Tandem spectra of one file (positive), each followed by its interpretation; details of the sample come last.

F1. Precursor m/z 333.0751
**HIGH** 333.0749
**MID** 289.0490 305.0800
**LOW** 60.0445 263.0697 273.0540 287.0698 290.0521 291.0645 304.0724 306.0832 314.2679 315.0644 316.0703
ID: Composition C20H13O5+; not identified further. Confidence 0.99. It comes off at 4.4 min.
Candidates for C20H12O5 [M+H]+, with the chance of each: O=C1CCC(O)=c2c1c(O)cc1c3ccc(O)c4c3-c(ccc4=O)c21, p=0.22; 1,4,9-trihydroxy-1,2-dihydroperylene-3,10-dione, O=c1ccc2c3c(c4ccc(O)c5c(=O)ccc2c45)C(O)CC(O)=c13, p=0.20; Halenaquinone, CC12CCC(=O)c3coc(c31)C(=O)c1cc3c(cc12)C(=O)C=CC3=O, p=0.07; other, p=0.51
Peaks: 333.0749 C20H13O5+ precursor; 315.0644 C20H11O4+ (H2O lost); 305.0800 C19H13O4+ (CO lost); 304.0724 C19H12O4+•; 291.0645 C18H11O4+ (C2H2O lost); 287.0698 C19H11O3+ (CH2O2 lost); 263.0697 C17H11O3+ (C3H2O2 lost)

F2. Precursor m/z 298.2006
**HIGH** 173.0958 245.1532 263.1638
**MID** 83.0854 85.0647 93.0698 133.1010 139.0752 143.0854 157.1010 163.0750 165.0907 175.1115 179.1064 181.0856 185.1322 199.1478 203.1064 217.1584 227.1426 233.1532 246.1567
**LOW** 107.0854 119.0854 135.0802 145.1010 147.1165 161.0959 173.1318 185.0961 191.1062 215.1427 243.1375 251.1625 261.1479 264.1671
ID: Ion C16H28NO4+, likely [M+NH4]+ of C16H24O4; structure open. Confidence 0.98. It comes off at 4.3 min.
Peaks: 263.1638 C16H23O3+ (H2O + NH3 lost); 245.1532 C16H21O2+ (2 H2O + NH3 lost); 233.1532 C15H21O2+ (CH7NO2 lost); 227.1426 C16H19O+ (H9NO3 lost); 217.1584 C15H21O+ (CH7NO3 lost); 215.1427 C15H19O+ (CH9NO3 lost); 203.1064 C13H15O2+ (C3H13NO2 lost); 199.1478 C15H19+ (CH9NO4 lost); 185.1322 C14H17+ (C2H11NO4 lost); 185.0961 C13H13O+ (C3H15NO3 lost); 181.0856 C10H13O3+ (C6H15NO lost); 179.1064 C11H15O2+ (C5H13NO2 lost); 173.1318 C13H17+ (C3H11NO4 lost); 165.0907 C10H13O2+ (C6H15NO2 lost); 163.0750 C10H11O2+ (C6H17NO2 lost); 161.0959 C11H13O+ (C5H15NO3 lost); 157.1010 C12H13+ (C4H15NO4 lost); 147.1165 C11H15+ (C5H13NO4 lost); 145.1010 C11H13+ (C5H15NO4 lost); 143.0854 C11H11+ (C5H17NO4 lost); 139.0752 C8H11O2+ (C8H17NO2 lost); 135.0802 C9H11O+ (C7H17NO3 lost); 133.1010 C10H13+ (C6H15NO4 lost); 119.0854 C9H11+ (C7H17NO4 lost); 107.0854 C8H11+ (C8H17NO4 lost); 93.0698 C7H9+; 85.0647 C5H9O+; 83.0854 C6H11+

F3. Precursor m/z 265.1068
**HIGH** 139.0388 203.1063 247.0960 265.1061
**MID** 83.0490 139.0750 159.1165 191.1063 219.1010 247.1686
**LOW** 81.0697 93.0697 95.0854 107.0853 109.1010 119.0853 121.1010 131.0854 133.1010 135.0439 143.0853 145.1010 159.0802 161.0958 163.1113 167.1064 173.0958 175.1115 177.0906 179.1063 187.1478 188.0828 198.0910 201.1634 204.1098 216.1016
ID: Composition C14H17O5+; not identified further. Confidence 1.00. It comes off at 4.3 min.
Peaks: 265.1061 C14H17O5+ precursor; 247.0960 C14H15O4+ (H2O lost); 219.1010 C13H15O3+ (CH2O2 lost); 203.1063 C13H15O2+ (CH2O3 lost); 191.1063 C12H15O2+ (C2H2O3 lost); 179.1063 C11H15O2+ (C3H2O3 lost); 177.0906 C11H13O2+ (C3H4O3 lost); 175.1115 C12H15O+ (C2H2O4 lost); 173.0958 C12H13O+ (C2H4O4 lost); 167.1064 C10H15O2+ (C4H2O3 lost); 163.1113 C11H15O+ (C3H2O4 lost); 161.0958 C11H13O+ (C3H4O4 lost); 159.1165 C12H15+ (C2H2O5 lost); 159.0802 C11H11O+ (C3H6O4 lost); 145.1010 C11H13+ (C3H4O5 lost); 143.0853 C11H11+ (C3H6O5 lost); 139.0750 C8H11O2+ (C6H6O3 lost); 139.0388 C7H7O3+ (C7H10O2 lost); 135.0439 C8H7O2+ (C6H10O3 lost); 133.1010 C10H13+ (C4H4O5 lost); 131.0854 C10H11+ (C4H6O5 lost); 119.0853 C9H11+ (C5H6O5 lost); 109.1010 C8H13+ (C6H4O5 lost); 107.0853 C8H11+ (C6H6O5 lost); 95.0854 C7H11+ (C7H6O5 lost); 93.0697 C7H9+ (C7H8O5 lost); 83.0490 C5H7O+ (C9H10O4 lost); 81.0697 C6H9+ (C8H8O5 lost)

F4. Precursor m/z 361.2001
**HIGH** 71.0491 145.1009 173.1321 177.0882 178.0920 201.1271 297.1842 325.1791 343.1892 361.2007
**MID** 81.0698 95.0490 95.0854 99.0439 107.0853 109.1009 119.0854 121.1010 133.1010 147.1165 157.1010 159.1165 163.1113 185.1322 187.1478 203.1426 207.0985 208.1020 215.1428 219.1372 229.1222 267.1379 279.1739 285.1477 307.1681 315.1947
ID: Composition C21H29O5+; not identified further. Confidence 0.99. It comes off at 4.4 min.
Peaks: 361.2007 C21H29O5+ precursor; 343.1892 C21H27O4+ (H2O lost); 325.1791 C21H25O3+ (2 H2O lost); 315.1947 C20H27O3+ (CH2O2 lost); 307.1681 C21H23O2+ (3 H2O lost); 297.1842 C20H25O2+ (CH2O2 + H2O lost); 285.1477 C18H21O3+ (C3H8O2 lost); 279.1739 C20H23O+ (CH6O4 lost); 267.1379 C18H19O2+ (C3H10O3 lost); 229.1222 C15H17O2+ (C6H12O3 lost); 219.1372 C14H19O2+ (C7H10O3 lost); 215.1428 C15H19O+ (C6H10O4 lost); 203.1426 C14H19O+ (C7H10O4 lost); 201.1271 C14H17O+ (C7H12O4 lost); 187.1478 C14H19+ (C7H10O5 lost); 185.1322 C14H17+ (C7H12O5 lost); 173.1321 C13H17+ (C8H12O5 lost); 163.1113 C11H15O+ (C10H14O4 lost); 159.1165 C12H15+; 157.1010 C12H13+; 147.1165 C11H15+; 145.1009 C11H13+; 133.1010 C10H13+; 119.0854 C9H11+; 109.1009 C8H13+; 107.0853 C8H11+; 99.0439 C5H7O2+; 95.0854 C7H11+; 95.0490 C6H7O+; 81.0698 C6H9+; 71.0491 C4H7O+

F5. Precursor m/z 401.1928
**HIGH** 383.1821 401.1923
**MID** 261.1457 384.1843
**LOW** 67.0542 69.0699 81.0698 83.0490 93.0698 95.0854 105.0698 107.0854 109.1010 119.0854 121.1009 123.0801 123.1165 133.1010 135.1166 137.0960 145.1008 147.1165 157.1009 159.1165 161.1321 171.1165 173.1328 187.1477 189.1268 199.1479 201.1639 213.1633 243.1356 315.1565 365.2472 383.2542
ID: Ion C21H30NaO6+, likely [M+Na]+ of C21H30O6; structure open. Confidence 0.98. It comes off at 4.4 min.
Peaks: 401.1923 C21H30NaO6+ precursor; 383.1821 C21H28NaO5+ (H2O lost); 261.1457 C14H22NaO3+ (C7H8O3 lost); 243.1356 C14H20NaO2+ (C7H10O4 lost); 213.1633 C16H21+ (C5H9NaO6 lost); 171.1165 C13H15+; 161.1321 C12H17+; 159.1165 C12H15+; 157.1009 C12H13+; 147.1165 C11H15+; 145.1008 C11H13+; 135.1166 C10H15+; 133.1010 C10H13+; 119.0854 C9H11+; 109.1010 C8H13+; 107.0854 C8H11+; 105.0698 C8H9+; 95.0854 C7H11+; 93.0698 C7H9+; 83.0490 C5H7O+; 81.0698 C6H9+

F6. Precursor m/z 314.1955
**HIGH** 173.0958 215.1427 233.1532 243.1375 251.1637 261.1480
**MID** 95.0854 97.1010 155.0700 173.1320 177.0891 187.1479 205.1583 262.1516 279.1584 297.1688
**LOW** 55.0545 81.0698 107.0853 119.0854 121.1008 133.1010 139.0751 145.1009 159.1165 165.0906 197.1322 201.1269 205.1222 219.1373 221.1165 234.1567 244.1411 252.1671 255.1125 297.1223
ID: Ion C16H28NO5+, likely [M+NH4]+ of C16H24O5; structure open. Confidence 0.99. It comes off at 4.3 min.
Peaks: 297.1688 C16H25O5+ (NH3 lost); 279.1584 C16H23O4+ (H2O + NH3 lost); 261.1480 C16H21O3+ (2 H2O + NH3 lost); 251.1637 C15H23O3+ (CH5NO2 lost); 243.1375 C16H19O2+ (H9NO3 lost); 233.1532 C15H21O2+ (CH7NO3 lost); 221.1165 C13H17O3+ (C3H11NO2 lost); 219.1373 C14H19O2+ (C2H9NO3 lost); 215.1427 C15H19O+ (CH9NO4 lost); 205.1583 C14H21O+ (C2H7NO4 lost); 205.1222 C13H17O2+ (C3H11NO3 lost); 201.1269 C14H17O+ (C2H11NO4 lost); 197.1322 C15H17+ (CH11NO5 lost); 187.1479 C14H19+ (C2H9NO5 lost); 173.1320 C13H17+ (C3H11NO5 lost); 165.0906 C10H13O2+ (C6H15NO3 lost); 159.1165 C12H15+ (C4H13NO5 lost); 155.0700 C8H11O3+ (C8H17NO2 lost); 145.1009 C11H13+ (C5H15NO5 lost); 139.0751 C8H11O2+ (C8H17NO3 lost); 133.1010 C10H13+ (C6H15NO5 lost); 119.0854 C9H11+ (C7H17NO5 lost); 107.0853 C8H11+; 97.1010 C7H13+; 95.0854 C7H11+; 81.0698 C6H9+; 55.0545 C4H7+

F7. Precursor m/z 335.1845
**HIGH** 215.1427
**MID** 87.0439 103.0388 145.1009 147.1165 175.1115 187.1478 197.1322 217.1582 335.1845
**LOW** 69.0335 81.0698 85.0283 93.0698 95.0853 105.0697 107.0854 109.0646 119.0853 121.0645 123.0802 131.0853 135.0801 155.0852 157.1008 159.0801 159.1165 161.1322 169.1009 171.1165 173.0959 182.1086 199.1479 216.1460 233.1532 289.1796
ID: Composition C19H27O5+; not identified further. Confidence 1.00. It comes off at 4.3 min.
Peaks: 335.1845 C19H27O5+ precursor; 233.1532 C15H21O2+ (C4H6O3 lost); 217.1582 C15H21O+ (C4H6O4 lost); 215.1427 C15H19O+ (C4H8O4 lost); 199.1479 C15H19+ (C4H8O5 lost); 197.1322 C15H17+ (C4H10O5 lost); 187.1478 C14H19+ (C5H8O5 lost); 175.1115 C12H15O+ (C7H12O4 lost); 173.0959 C12H13O+ (C7H14O4 lost); 169.1009 C13H13+ (C6H14O5 lost); 161.1322 C12H17+ (C7H10O5 lost); 159.1165 C12H15+ (C7H12O5 lost); 159.0801 C11H11O+ (C8H16O4 lost); 157.1008 C12H13+ (C7H14O5 lost); 155.0852 C12H11+ (C7H16O5 lost); 147.1165 C11H15+ (C8H12O5 lost); 145.1009 C11H13+ (C8H14O5 lost); 131.0853 C10H11+; 119.0853 C9H11+; 109.0646 C7H9O+; 105.0697 C8H9+; 103.0388 C4H7O3+; 95.0853 C7H11+; 87.0439 C4H7O2+; 85.0283 C4H5O2+; 81.0698 C6H9+; 69.0335 C4H5O+

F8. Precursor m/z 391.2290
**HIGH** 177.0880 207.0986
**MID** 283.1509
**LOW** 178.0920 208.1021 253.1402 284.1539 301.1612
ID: [M+H]+, C15H30N6O6, C(OC)N(COC)c1nc(N(COC)COC)nc(N(COC)COC)n1, Hexa(methoxymethyl)melamine [level 2]. Compound class: Organic nitrogen compounds / Organonitrogen compounds. It comes off at 4.4 min.
Peaks: 301.1612 C11H21N6O4+ (C4H10O2 lost); 207.0986 C8H11N6O+ (C7H20O5 lost); 177.0880 C7H9N6+

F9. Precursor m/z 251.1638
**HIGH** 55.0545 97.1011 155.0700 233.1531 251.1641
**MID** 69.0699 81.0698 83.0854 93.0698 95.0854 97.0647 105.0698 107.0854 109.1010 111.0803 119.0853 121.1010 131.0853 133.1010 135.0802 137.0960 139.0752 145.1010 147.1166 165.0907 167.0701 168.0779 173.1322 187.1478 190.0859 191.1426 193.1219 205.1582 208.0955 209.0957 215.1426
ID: Composition C15H23O3+; not identified further. Confidence 1.00. Co-elutes with F6, which gives this ion as a fragment: possibly formed in the source. It comes off at 4.3 min.
Peaks: 251.1641 C15H23O3+ precursor; 233.1531 C15H21O2+ (H2O lost); 215.1426 C15H19O+ (2 H2O lost); 205.1582 C14H21O+ (CH2O2 lost); 193.1219 C12H17O2+ (C3H6O lost); 191.1426 C13H19O+ (C2H4O2 lost); 187.1478 C14H19+ (CH2O2 + H2O lost); 173.1322 C13H17+ (C2H6O3 lost); 168.0779 C9H12O3+•; 167.0701 C9H11O3+ (C6H12 lost); 165.0907 C10H13O2+ (C5H10O lost); 155.0700 C8H11O3+ (C7H12 lost); 147.1166 C11H15+ (C4H8O3 lost); 145.1010 C11H13+ (C4H10O3 lost); 139.0752 C8H11O2+ (C7H12O lost); 137.0960 C9H13O+ (C6H10O2 lost); 135.0802 C9H11O+ (C6H12O2 lost); 133.1010 C10H13+ (C5H10O3 lost); 131.0853 C10H11+ (C5H12O3 lost); 119.0853 C9H11+ (C6H12O3 lost); 111.0803 C7H11O+ (C8H12O2 lost); 109.1010 C8H13+ (C7H10O3 lost); 107.0854 C8H11+ (C7H12O3 lost); 105.0698 C8H9+ (C7H14O3 lost); 97.1011 C7H13+ (C8H10O3 lost); 97.0647 C6H9O+ (C9H14O2 lost); 95.0854 C7H11+ (C8H12O3 lost); 93.0698 C7H9+ (C8H14O3 lost); 83.0854 C6H11+ (C9H12O3 lost); 81.0698 C6H9+ (C9H14O3 lost); 69.0699 C5H9+ (C10H14O3 lost); 55.0545 C4H7+ (C11H16O3 lost)

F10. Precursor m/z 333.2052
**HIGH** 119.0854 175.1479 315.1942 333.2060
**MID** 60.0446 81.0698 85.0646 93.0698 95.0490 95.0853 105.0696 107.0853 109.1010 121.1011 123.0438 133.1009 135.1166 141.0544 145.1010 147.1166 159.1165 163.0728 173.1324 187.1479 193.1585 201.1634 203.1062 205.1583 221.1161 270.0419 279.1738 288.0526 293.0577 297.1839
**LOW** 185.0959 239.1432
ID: Composition C20H29O4+; not identified further. Confidence 0.99. It comes off at 4.3 min.
Peaks: 333.2060 C20H29O4+ precursor; 315.1942 C20H27O3+ (H2O lost); 297.1839 C20H25O2+ (2 H2O lost); 279.1738 C20H23O+ (3 H2O lost); 239.1432 C17H19O+ (C3H10O3 lost); 221.1161 C13H17O3+ (C7H12O lost); 205.1583 C14H21O+ (C6H8O3 lost); 203.1062 C13H15O2+ (C7H14O2 lost); 201.1634 C15H21+ (C5H8O4 lost); 193.1585 C13H21O+ (C7H8O3 lost); 187.1479 C14H19+ (C6H10O4 lost); 185.0959 C13H13O+ (C7H16O3 lost); 175.1479 C13H19+ (C7H10O4 lost); 173.1324 C13H17+ (C7H12O4 lost); 159.1165 C12H15+ (C8H14O4 lost); 147.1166 C11H15+ (C9H14O4 lost); 145.1010 C11H13+ (C9H16O4 lost); 141.0544 C7H9O3+ (C13H20O lost); 135.1166 C10H15+ (C10H14O4 lost); 133.1009 C10H13+; 123.0438 C7H7O2+; 119.0854 C9H11+; 109.1010 C8H13+; 107.0853 C8H11+; 105.0696 C8H9+; 95.0853 C7H11+; 95.0490 C6H7O+; 93.0698 C7H9+; 85.0646 C5H9O+; 81.0698 C6H9+

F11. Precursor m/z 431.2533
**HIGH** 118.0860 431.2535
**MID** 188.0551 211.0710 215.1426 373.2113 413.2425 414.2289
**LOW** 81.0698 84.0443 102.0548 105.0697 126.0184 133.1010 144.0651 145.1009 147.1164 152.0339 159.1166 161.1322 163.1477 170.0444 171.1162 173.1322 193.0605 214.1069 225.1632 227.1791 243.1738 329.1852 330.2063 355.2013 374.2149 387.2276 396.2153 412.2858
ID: Ion C24H35N2O5+, likely [M+H]+ of C24H34N2O5; structure open. Confidence 0.84. It comes off at 4.4 min.
Peaks: 431.2535 C24H35N2O5+ precursor; 413.2425 C24H33N2O4+ (H2O lost); 396.2153 C24H30NO4+ (H2O + NH3 lost); 387.2276 C22H31N2O4+ (C2H4O lost); 373.2113 C21H29N2O4+ (C3H6O lost); 355.2013 C21H27N2O3+ (C3H8O2 lost); 330.2063 C20H28NO3+ (C4H7NO2 lost); 329.1852 C19H25N2O3+ (C5H10O2 lost); 243.1738 C17H23O+ (C7H12N2O4 lost); 227.1791 C17H23+; 225.1632 C17H21+; 215.1426 C15H19O+; 214.1069 C10H16NO4+; 211.0710 C9H11N2O4+; 193.0605 C9H9N2O3+; 188.0551 C7H10NO5+; 173.1322 C13H17+; 171.1162 C13H15+; 170.0444 C7H8NO4+; 163.1477 C12H19+; 161.1322 C12H17+; 159.1166 C12H15+; 152.0339 C7H6NO3+; 147.1164 C11H15+; 145.1009 C11H13+; 144.0651 C6H10NO3+; 133.1010 C10H13+; 126.0184 C5H4NO3+; 118.0860 C5H12NO2+; 105.0697 C8H9+; 102.0548 C4H8NO2+; 84.0443 C4H6NO+; 81.0698 C6H9+

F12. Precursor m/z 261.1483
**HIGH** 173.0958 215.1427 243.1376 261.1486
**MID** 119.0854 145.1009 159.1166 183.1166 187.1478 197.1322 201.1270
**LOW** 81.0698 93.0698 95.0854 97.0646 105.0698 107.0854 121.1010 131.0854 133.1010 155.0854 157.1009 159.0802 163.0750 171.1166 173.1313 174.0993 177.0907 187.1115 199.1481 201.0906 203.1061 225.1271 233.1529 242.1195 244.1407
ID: Composition C16H21O3+; not identified further. Confidence 1.00. Possibly an in-source product of F6. It comes off at 4.3 min.
Peaks: 261.1486 C16H21O3+ precursor; 243.1376 C16H19O2+ (H2O lost); 233.1529 C15H21O2+ (CO lost); 225.1271 C16H17O+ (2 H2O lost); 215.1427 C15H19O+ (CH2O2 lost); 203.1061 C13H15O2+ (C3H6O lost); 201.1270 C14H17O+ (C2H4O2 lost); 201.0906 C13H13O2+ (C3H8O lost); 199.1481 C15H19+ (CH2O3 lost); 197.1322 C15H17+ (CH2O2 + H2O lost); 187.1478 C14H19+ (C2H2O3 lost); 187.1115 C13H15O+ (C3H6O2 lost); 183.1166 C14H15+ (C2H6O3 lost); 177.0907 C11H13O2+ (C5H8O lost); 173.1313 C13H17+ (C3H4O3 lost); 173.0958 C12H13O+ (C4H8O2 lost); 171.1166 C13H15+ (C3H6O3 lost); 163.0750 C10H11O2+ (C6H10O lost); 159.1166 C12H15+ (C4H6O3 lost); 159.0802 C11H11O+ (C5H10O2 lost); 157.1009 C12H13+ (C4H8O3 lost); 155.0854 C12H11+ (C4H10O3 lost); 145.1009 C11H13+ (C5H8O3 lost); 133.1010 C10H13+ (C6H8O3 lost); 131.0854 C10H11+ (C6H10O3 lost); 119.0854 C9H11+ (C7H10O3 lost); 107.0854 C8H11+ (C8H10O3 lost); 105.0698 C8H9+ (C8H12O3 lost); 97.0646 C6H9O+ (C10H12O2 lost); 95.0854 C7H11+ (C9H10O3 lost); 93.0698 C7H9+ (C9H12O3 lost); 81.0698 C6H9+ (C10H12O3 lost)

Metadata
Organism or sample type: Alternaria
Mass spectrometer: Q Exactive
Preparation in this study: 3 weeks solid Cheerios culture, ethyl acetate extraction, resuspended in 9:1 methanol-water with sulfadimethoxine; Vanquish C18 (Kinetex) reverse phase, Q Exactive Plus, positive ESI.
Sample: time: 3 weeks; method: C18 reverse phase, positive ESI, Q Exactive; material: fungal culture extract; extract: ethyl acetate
Study: Chemical and Genetic Fungal Diversity
Keywords: LCMS, ALTERNARIA
Accession: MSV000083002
